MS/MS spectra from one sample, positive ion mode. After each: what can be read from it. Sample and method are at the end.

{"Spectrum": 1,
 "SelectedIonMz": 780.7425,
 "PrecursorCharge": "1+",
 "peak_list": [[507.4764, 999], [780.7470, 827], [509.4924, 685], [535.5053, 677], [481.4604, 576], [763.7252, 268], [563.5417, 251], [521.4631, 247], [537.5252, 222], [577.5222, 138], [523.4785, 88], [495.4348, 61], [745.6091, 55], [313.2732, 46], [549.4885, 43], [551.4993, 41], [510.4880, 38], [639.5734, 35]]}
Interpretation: Ion C49H98NO5+, likely [M+NH4]+ of C49H94O5; structure open. Class: Glycerolipids. Elutes at 628 s.
Fragment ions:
  780.7470: C49H98NO5+ precursor
  563.5417: C37H71O3+
  537.5252: C35H69O3+
  535.5053: C35H67O3+
  509.4924: C33H65O3+
  507.4764: C33H63O3+
  481.4604: C31H61O3+
  313.2732: C19H37O3+

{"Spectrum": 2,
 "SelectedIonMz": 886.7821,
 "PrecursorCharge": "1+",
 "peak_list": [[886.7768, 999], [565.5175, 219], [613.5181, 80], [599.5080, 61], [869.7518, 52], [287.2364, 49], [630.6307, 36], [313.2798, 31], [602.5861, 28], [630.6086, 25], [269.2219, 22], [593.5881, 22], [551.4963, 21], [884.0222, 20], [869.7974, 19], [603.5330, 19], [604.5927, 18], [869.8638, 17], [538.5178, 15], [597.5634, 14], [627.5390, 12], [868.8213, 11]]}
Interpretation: Level 4: C56H104NO6+. Elutes at 629 s.
Fragment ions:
  886.7768: C56H104NO6+ precursor
  613.5181: C40H69O4+
  603.5330: C39H71O4+
  602.5861: C40H76NO2+
  597.5634: C41H73O2+
  593.5881: C39H77O3+
  565.5175: C36H69O4+
  538.5178: C34H68NO3+
  287.2364: C20H31O+

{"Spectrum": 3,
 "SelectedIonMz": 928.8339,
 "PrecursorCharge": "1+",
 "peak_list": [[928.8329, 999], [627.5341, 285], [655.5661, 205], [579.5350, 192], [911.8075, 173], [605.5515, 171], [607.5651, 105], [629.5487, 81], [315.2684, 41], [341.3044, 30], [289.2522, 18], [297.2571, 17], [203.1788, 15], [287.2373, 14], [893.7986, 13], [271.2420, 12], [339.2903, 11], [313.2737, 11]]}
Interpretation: Level 3: TG 56:4 | C59H106O6 | [M+NH4]+. Only the total of carbons and double bonds is known. Elutes at 645 s.
Fragment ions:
  928.8329: C59H110NO6+ precursor
  911.8075: C59H107O6+ (NH3 lost)
  893.7986: C59H105O5+ (H2O + NH3 lost)
  655.5661: C43H75O4+
  629.5487: C41H73O4+
  627.5341: C41H71O4+
  607.5651: C39H75O4+
  605.5515: C39H73O4+
  579.5350: C37H71O4+
  341.3044: C21H41O3+
  315.2684: C22H35O+
  297.2571: C22H33+
  289.2522: C20H33O+
  287.2373: C20H31O+
  271.2420: C20H31+
  203.1788: C15H23+

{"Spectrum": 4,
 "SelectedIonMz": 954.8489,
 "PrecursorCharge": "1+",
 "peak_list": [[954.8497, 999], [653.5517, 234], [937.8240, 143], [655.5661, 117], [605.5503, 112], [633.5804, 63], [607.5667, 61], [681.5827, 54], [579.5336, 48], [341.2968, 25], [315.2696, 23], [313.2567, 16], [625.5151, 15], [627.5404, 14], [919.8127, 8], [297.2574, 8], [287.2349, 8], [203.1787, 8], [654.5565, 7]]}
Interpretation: Level 3: TG 58:5 | C61H108O6 | [M+NH4]+. Elutes at 647 s.
Fragment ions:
  954.8497: C61H112NO6+ precursor
  937.8240: C61H109O6+ (NH3 lost)
  681.5827: C45H77O4+
  655.5661: C43H75O4+
  653.5517: C43H73O4+
  633.5804: C41H77O4+
  625.5151: C41H69O4+
  607.5667: C39H75O4+
  605.5503: C39H73O4+
  579.5336: C37H71O4+
  315.2696: C22H35O+

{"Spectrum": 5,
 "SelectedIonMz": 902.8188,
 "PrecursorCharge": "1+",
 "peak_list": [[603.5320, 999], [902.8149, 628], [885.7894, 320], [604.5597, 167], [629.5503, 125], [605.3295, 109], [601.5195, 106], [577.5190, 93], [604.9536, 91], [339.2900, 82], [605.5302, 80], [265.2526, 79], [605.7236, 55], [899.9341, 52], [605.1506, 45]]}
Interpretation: Level 3: TG 54:3 | C57H104O6 | [M+NH4]+. Elutes at 637 s.
Fragment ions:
  902.8149: C57H108NO6+ precursor
  885.7894: C57H105O6+ (NH3 lost)
  629.5503: C41H73O4+
  603.5320: C39H71O4+
  601.5195: C39H69O4+
  577.5190: C37H69O4+
  339.2900: C21H39O3+
  265.2526: C18H33O+

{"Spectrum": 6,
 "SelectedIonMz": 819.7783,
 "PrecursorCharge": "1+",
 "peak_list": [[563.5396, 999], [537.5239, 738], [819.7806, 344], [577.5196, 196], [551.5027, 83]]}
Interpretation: Ion C53H103O5+, likely [M+H]+ of C53H102O5; structure open. Class: Glycerolipids. Elutes at 654 s.
Fragment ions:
  819.7806: C53H103O5+ precursor
  577.5196: C37H69O4+
  563.5396: C37H71O3+
  551.5027: C35H67O4+
  537.5239: C35H69O3+

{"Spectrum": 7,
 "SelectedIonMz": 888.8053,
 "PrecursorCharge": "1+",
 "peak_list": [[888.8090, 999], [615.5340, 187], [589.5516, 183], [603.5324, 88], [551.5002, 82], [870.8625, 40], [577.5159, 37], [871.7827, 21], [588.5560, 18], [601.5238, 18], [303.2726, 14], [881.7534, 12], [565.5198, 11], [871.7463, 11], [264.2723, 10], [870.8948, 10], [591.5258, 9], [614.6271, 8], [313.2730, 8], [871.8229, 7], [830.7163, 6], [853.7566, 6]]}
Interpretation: Lipid: TG 53:3 (C56H102O6, [M+NH4]+). Elutes at 632 s.
Fragment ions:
  888.8090: C56H106NO6+ precursor
  615.5340: C40H71O4+
  614.6271: C42H80NO+
  603.5324: C39H71O4+
  589.5516: C39H73O3+
  588.5560: C35H74NO5+
  577.5159: C37H69O4+
  565.5198: C36H69O4+
  551.5002: C35H67O4+
  313.2730: C19H37O3+

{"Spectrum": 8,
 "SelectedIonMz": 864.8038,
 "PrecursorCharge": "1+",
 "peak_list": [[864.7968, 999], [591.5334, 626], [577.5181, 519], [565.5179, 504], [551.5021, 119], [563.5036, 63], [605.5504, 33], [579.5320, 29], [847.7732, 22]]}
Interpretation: Level 3: TG 51:1 | C54H102O6 | [M+NH4]+. Elutes at 642 s.
Fragment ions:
  864.7968: C54H106NO6+ precursor
  605.5504: C39H73O4+
  591.5334: C38H71O4+
  579.5320: C37H71O4+
  577.5181: C37H69O4+
  565.5179: C36H69O4+
  563.5036: C36H67O4+
  551.5021: C35H67O4+

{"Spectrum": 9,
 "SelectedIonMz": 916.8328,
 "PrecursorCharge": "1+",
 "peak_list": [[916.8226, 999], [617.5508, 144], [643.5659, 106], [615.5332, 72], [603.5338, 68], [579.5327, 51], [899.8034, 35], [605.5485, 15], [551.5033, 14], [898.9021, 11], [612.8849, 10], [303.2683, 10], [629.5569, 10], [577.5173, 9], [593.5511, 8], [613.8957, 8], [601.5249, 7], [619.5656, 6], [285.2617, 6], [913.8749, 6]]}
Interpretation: Level 3: TG 55:3 | C58H106O6 | [M+NH4]+. Elutes at 645 s.
Fragment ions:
  916.8226: C58H110NO6+ precursor
  899.8034: C58H107O6+ (NH3 lost)
  643.5659: C42H75O4+
  619.5656: C40H75O4+
  617.5508: C40H73O4+
  615.5332: C40H71O4+
  605.5485: C39H73O4+
  603.5338: C39H71O4+
  593.5511: C38H73O4+
  579.5327: C37H71O4+
  577.5173: C37H69O4+
  551.5033: C35H67O4+
  303.2683: C21H35O+

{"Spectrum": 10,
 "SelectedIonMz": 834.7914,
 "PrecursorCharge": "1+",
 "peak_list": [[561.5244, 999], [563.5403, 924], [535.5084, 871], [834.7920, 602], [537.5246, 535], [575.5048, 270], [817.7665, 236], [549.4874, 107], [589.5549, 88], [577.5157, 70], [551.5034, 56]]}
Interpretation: Ion C53H104NO5+, likely [M+NH4]+ of C53H100O5; structure open. Class: Glycerolipids. Elutes at 644 s.
Fragment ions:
  834.7920: C53H104NO5+ precursor
  817.7665: C53H101O5+ (NH3 lost)
  589.5549: C39H73O3+
  577.5157: C37H69O4+
  563.5403: C37H71O3+
  561.5244: C37H69O3+
  551.5034: C35H67O4+
  549.4874: C35H65O4+
  537.5246: C35H69O3+
  535.5084: C35H67O3+

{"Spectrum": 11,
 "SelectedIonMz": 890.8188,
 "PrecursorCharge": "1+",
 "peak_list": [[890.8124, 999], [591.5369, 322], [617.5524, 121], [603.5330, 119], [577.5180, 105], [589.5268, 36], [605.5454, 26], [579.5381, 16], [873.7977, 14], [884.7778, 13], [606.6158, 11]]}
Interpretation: [M+NH4]+ of TG 53:2, C56H104O6 (rule-based lipid annotation). Elutes at 645 s.
Fragment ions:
  890.8124: C56H108NO6+ precursor
  617.5524: C40H73O4+
  603.5330: C39H71O4+
  591.5369: C38H71O4+
  579.5381: C37H71O4+
  577.5180: C37H69O4+

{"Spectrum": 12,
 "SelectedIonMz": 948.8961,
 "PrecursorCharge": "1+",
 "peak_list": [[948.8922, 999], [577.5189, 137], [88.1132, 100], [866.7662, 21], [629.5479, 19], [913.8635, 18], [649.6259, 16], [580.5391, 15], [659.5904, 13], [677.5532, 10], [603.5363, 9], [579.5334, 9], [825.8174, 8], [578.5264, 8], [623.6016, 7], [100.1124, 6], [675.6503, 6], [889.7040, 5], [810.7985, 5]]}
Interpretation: Ion formula C60H118NO6+; adduct and structure open. Elutes at 650 s.
Fragment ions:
  948.8922: C60H118NO6+ precursor
  913.8635: C60H113O5+ (H2O + NH3 lost)
  579.5334: C37H71O4+
  577.5189: C37H69O4+

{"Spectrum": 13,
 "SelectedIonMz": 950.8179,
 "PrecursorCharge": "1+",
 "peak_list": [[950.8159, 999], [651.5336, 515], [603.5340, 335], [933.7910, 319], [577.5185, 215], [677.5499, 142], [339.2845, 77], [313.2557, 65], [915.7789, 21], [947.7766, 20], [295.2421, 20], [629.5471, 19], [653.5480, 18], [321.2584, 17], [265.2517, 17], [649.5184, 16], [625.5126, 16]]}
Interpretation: Level 3: TG 58:7 | C61H104O6 | [M+NH4]+. Elutes at 625 s.
Fragment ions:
  950.8159: C61H108NO6+ precursor
  933.7910: C61H105O6+ (NH3 lost)
  915.7789: C61H103O5+ (H2O + NH3 lost)
  677.5499: C45H73O4+
  651.5336: C43H71O4+
  603.5340: C39H71O4+
  577.5185: C37H69O4+

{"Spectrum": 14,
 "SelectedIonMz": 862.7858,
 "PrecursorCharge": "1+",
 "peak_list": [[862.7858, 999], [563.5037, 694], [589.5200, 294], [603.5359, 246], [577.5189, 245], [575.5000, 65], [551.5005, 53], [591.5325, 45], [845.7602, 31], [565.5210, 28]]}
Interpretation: [M+NH4]+ of TG 51:2, C54H100O6 (rule-based lipid annotation). Elutes at 629 s.
Fragment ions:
  862.7858: C54H104NO6+ precursor
  845.7602: C54H101O6+ (NH3 lost)
  603.5359: C39H71O4+
  591.5325: C38H71O4+
  589.5200: C38H69O4+
  577.5189: C37H69O4+
  575.5000: C37H67O4+
  565.5210: C36H69O4+
  563.5037: C36H67O4+
  551.5005: C35H67O4+

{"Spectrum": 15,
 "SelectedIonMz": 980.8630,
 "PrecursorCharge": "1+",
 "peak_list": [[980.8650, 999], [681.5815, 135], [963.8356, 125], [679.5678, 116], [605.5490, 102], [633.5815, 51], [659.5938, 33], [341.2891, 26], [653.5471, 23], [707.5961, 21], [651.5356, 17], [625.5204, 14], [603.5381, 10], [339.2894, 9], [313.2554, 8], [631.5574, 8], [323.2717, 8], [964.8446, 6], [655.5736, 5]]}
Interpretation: triacylglycerol; TG 60:6; C63H110O6; [M+NH4]+. Elutes at 648 s.
Fragment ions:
  980.8650: C63H114NO6+ precursor
  963.8356: C63H111O6+ (NH3 lost)
  707.5961: C47H79O4+
  681.5815: C45H77O4+
  679.5678: C45H75O4+
  659.5938: C43H79O4+
  653.5471: C43H73O4+
  651.5356: C43H71O4+
  633.5815: C41H77O4+
  625.5204: C41H69O4+
  605.5490: C39H73O4+
  339.2894: C21H39O3+
  323.2717: C24H35+

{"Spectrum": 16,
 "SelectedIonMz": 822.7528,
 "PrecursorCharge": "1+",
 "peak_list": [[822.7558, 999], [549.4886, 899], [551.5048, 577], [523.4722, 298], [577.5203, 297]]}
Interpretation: Level 3: TG 48:1 | C51H96O6 | [M+NH4]+. Elutes at 626 s.
Fragment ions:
  822.7558: C51H100NO6+ precursor
  577.5203: C37H69O4+
  551.5048: C35H67O4+
  549.4886: C35H65O4+
  523.4722: C33H63O4+

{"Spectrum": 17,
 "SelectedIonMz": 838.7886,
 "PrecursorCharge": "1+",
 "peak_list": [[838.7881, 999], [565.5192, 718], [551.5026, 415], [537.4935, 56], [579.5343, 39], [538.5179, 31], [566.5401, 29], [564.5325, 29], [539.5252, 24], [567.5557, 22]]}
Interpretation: Lipid: TG 49:0 (C52H100O6, [M+NH4]+). Elutes at 642 s.
Fragment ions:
  838.7881: C52H104NO6+ precursor
  579.5343: C37H71O4+
  565.5192: C36H69O4+
  564.5325: C36H70NO3+
  551.5026: C35H67O4+
  538.5179: C34H68NO3+

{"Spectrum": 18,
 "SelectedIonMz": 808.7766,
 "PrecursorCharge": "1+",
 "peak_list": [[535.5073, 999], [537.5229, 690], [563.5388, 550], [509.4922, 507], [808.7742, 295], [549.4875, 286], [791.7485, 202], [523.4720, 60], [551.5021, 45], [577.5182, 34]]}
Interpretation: Ion C51H102NO5+, likely [M+NH4]+ of C51H98O5; structure open. Elutes at 641 s.
Fragment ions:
  808.7742: C51H102NO5+ precursor
  791.7485: C51H99O5+ (NH3 lost)
  563.5388: C37H71O3+
  551.5021: C35H67O4+
  537.5229: C35H69O3+
  535.5073: C35H67O3+
  523.4720: C33H63O4+
  509.4922: C33H65O3+

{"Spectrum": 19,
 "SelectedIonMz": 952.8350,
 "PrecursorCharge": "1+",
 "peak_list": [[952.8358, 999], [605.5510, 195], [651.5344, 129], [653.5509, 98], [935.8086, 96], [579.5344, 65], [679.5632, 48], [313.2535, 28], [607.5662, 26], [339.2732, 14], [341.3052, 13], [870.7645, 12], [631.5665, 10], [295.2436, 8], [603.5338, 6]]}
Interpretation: triacylglycerol; TG 58:6; C61H106O6; [M+NH4]+. Elutes at 640 s.
Fragment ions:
  952.8358: C61H110NO6+ precursor
  935.8086: C61H107O6+ (NH3 lost)
  870.7645: C59H100NO3+ (C2H10O3 lost)
  679.5632: C45H75O4+
  653.5509: C43H73O4+
  651.5344: C43H71O4+
  631.5665: C41H75O4+
  607.5662: C39H75O4+
  605.5510: C39H73O4+
  579.5344: C37H71O4+
  341.3052: C21H41O3+
  313.2535: C22H33O+
  295.2436: C22H31+

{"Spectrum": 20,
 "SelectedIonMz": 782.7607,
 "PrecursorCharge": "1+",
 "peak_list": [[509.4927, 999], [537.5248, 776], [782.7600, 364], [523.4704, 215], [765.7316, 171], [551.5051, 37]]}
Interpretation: Ion C49H100NO5+, likely [M+NH4]+ of C49H96O5; structure open. Class: Glycerolipids. Elutes at 641 s.
Fragment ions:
  782.7600: C49H100NO5+ precursor
  765.7316: C49H97O5+ (NH3 lost)
  537.5248: C35H69O3+
  509.4927: C33H65O3+

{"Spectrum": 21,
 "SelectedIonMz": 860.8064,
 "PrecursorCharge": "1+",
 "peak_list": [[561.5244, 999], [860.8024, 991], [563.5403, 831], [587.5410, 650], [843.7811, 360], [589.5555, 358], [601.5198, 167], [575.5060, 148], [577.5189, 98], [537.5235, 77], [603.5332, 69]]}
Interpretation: Level 3: C55H102O5 | [M+NH4]+ | TG O-52:3 or isomer. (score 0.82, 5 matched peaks). Elutes at 644 s.
Fragment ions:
  860.8024: C55H106NO5+ precursor
  587.5410: C39H71O3+
  575.5060: C37H67O4+
  563.5403: C37H71O3+
  561.5244: C37H69O3+

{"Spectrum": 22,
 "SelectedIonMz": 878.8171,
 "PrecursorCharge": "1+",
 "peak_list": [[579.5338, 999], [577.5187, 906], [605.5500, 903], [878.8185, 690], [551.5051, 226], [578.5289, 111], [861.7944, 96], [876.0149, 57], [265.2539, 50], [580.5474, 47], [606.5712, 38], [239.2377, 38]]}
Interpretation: triacylglycerol; TG 52:1; C55H104O6; [M+NH4]+. Elutes at 647 s.
Fragment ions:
  878.8185: C55H108NO6+ precursor
  861.7944: C55H105O6+ (NH3 lost)
  605.5500: C39H73O4+
  579.5338: C37H71O4+
  577.5187: C37H69O4+
  551.5051: C35H67O4+
  265.2539: C18H33O+

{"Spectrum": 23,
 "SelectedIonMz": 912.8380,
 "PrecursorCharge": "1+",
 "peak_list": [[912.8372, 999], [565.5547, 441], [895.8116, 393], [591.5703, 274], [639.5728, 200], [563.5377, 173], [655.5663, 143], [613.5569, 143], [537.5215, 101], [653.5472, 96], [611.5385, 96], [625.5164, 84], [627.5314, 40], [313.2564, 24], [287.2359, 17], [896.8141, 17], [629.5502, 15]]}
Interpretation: Ion C59H110NO5+, likely [M+NH4]+ of C59H106O5; structure open. Class: Glycerolipids. Elutes at 655 s.
Fragment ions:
  912.8372: C59H110NO5+ precursor
  895.8116: C59H107O5+ (NH3 lost)
  655.5663: C43H75O4+
  639.5728: C43H75O3+
  627.5314: C41H71O4+
  613.5569: C41H73O3+
  611.5385: C41H71O3+
  591.5703: C39H75O3+
  565.5547: C37H73O3+
  563.5377: C37H71O3+
  537.5215: C35H69O3+

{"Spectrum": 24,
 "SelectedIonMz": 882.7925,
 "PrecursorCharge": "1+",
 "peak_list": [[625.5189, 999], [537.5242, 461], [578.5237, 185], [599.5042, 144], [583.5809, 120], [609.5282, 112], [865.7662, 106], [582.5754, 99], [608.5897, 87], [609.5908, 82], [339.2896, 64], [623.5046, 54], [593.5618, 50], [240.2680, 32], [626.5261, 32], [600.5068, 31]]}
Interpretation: Tentative composition C57H104NO5+. Elutes at 638 s.
Fragment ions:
  865.7662: C57H101O5+ (NH3 lost)
  625.5189: C41H69O4+
  609.5282: C41H69O3+
  599.5042: C39H67O4+
  593.5618: C42H73O+
  583.5809: C41H75O+
  537.5242: C35H69O3+
  339.2896: C21H39O3+

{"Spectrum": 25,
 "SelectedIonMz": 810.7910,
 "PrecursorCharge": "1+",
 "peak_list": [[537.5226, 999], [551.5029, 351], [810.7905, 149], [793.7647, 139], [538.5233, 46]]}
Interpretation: Tentative composition C51H104NO5+. Elutes at 654 s.
Fragment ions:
  810.7905: C51H104NO5+ precursor
  793.7647: C51H101O5+ (NH3 lost)
  537.5226: C35H69O3+

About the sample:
Organism: Mus musculus
Study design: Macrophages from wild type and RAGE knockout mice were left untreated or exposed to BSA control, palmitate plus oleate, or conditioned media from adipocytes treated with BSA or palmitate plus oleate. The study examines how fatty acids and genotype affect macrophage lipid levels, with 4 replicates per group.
Sample metadata: method: QTOF positive mode; genotype: wild type; material: macrophages; treatment: palmitate + oleate
Dataset: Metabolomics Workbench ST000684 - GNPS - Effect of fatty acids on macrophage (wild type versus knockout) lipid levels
